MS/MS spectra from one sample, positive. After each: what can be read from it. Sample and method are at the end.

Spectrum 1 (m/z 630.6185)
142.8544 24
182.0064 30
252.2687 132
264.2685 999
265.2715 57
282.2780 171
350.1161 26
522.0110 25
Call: [M+H-H2O]+ of Cer 18:1;O2/24:1, C42H81NO3 (rule-based lipid annotation). It comes off at 5.0 min.

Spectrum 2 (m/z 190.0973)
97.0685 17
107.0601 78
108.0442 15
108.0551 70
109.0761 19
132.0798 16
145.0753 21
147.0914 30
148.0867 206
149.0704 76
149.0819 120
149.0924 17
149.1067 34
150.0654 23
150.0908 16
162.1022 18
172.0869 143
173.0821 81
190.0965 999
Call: Ion formula C10H12N3O+; adduct and structure open. (p = 1.00). It comes off at 5.8 min.

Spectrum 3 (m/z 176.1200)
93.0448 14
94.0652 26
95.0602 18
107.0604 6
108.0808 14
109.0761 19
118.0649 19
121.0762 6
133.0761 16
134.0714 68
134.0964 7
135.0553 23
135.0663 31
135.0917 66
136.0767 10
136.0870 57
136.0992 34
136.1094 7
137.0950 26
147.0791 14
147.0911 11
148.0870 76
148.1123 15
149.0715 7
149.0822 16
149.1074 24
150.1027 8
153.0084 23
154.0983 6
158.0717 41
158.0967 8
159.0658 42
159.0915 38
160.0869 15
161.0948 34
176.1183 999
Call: Ion formula C10H14N3+; adduct and structure open. (p = 0.92). It comes off at 5.8 min.

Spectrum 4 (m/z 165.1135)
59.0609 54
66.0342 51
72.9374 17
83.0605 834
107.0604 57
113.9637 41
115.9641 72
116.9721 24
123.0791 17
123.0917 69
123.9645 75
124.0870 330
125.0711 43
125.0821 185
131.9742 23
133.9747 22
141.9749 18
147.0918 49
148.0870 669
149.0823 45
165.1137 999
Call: Ion formula C8H13N4+; adduct and structure open. (p = 1.00). It comes off at 5.8 min.

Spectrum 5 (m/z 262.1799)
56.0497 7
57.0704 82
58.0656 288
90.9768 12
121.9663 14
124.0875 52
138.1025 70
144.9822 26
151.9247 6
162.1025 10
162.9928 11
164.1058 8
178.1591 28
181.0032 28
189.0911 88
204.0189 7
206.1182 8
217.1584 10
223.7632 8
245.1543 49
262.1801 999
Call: Ion formula C16H24NO2+; adduct and structure open. (p = 1.00). It comes off at 5.8 min.

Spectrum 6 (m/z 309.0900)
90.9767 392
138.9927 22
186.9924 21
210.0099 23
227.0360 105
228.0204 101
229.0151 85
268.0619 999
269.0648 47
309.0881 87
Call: Unknown. It comes off at 5.8 min.

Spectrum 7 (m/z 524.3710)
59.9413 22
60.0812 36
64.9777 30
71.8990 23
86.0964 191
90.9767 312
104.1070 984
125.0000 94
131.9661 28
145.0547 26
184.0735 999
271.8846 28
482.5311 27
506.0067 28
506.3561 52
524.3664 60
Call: lysophosphatidylcholine; LPC 18:0; C26H54NO7P; [M+H]+. It comes off at 5.9 min.

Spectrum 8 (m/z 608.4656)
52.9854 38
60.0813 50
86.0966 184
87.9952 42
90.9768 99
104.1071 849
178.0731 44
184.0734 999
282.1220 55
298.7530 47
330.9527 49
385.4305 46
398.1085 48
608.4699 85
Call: LPC 24:0, C32H66NO7P, [M+H]+; lysophosphatidylcholine by its class-specific fragments. It comes off at 5.9 min.

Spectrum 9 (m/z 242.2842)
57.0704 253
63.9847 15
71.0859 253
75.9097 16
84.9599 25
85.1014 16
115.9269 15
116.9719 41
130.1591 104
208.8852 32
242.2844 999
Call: Ion formula C16H36N+; adduct and structure open. Likely class: Organonitrogen compounds. (p = 1.00). It comes off at 10.3 min.

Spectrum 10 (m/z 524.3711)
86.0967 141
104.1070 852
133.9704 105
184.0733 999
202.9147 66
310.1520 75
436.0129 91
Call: Lipid: LPC 18:0 (C26H54NO7P, [M+H]+). It comes off at 10.4 min.

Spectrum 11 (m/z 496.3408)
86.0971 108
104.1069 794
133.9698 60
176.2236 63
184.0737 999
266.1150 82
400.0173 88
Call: Lipid: LPC 16:0 (C24H50NO7P, [M+H]+). It comes off at 10.4 min.

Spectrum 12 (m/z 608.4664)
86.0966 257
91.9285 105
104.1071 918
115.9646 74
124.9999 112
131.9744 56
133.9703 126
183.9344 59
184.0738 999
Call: Level 3: LPC 24:0 | C32H66NO7P | [M+H]+. The spectrum gives chain length, not branching or attachment site. It comes off at 10.4 min.

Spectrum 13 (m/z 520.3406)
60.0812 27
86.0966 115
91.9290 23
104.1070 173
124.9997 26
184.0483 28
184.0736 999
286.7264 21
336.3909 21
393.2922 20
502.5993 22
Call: lysophosphatidylcholine; LPC 18:2; C26H50NO7P; [M+H]+. The chain is known only by its carbons and double bonds. It comes off at 10.4 min.

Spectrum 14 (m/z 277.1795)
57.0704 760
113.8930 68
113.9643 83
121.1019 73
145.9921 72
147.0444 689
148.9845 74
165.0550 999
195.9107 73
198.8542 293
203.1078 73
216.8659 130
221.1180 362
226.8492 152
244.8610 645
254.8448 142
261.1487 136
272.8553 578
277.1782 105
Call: Ion formula C17H25O3+; adduct and structure open. (p = 0.96). It comes off at 10.5 min.

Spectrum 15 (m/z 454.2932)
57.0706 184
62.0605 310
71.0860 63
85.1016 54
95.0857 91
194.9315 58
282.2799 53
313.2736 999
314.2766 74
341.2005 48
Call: [M+H]+ of LPE 16:0, C21H44NO7P (rule-based lipid annotation). It comes off at 10.5 min.

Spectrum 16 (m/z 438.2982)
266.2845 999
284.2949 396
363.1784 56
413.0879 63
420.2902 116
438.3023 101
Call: Lipid LPE O-16:1 (C21H44NO6P, [M+H]+); chains and positions are not fixed. (p = 0.92). It comes off at 10.5 min.

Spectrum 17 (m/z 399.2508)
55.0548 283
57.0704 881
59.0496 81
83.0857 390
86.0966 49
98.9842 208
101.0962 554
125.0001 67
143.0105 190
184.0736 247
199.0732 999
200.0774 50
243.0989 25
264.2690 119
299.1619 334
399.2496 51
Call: [M+H]+ of C18H39O7P: Tri(butoxyethyl)phosphate, CCCCOCCOP(=O)(OCCOCCCC)OCCOCCCC, or an isomer much like it. Likely class: Organic phosphoric acids and derivatives. (p = 0.95). It comes off at 10.6 min.
Chance of each structure for C18H39O7P [M+H]+: Tri(butoxyethyl)phosphate, CCCCOCCOP(=O)(OCCOCCCC)OCCOCCCC, p=0.48 | other, p=0.52

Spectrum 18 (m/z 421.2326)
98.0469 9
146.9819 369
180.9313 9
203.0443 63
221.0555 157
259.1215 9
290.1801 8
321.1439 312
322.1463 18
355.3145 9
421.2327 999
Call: Likely formula C18H39O7P ([M+Na]+, ion C18H39NaO7P+). Likely class: Organic phosphoric acids and derivatives. (p = 1.00). It comes off at 10.6 min.

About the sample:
Acquired on: Q Exactive
Method: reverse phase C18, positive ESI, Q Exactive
Run type: blank
Data set: ABX 3D Mouse Plates 1-16
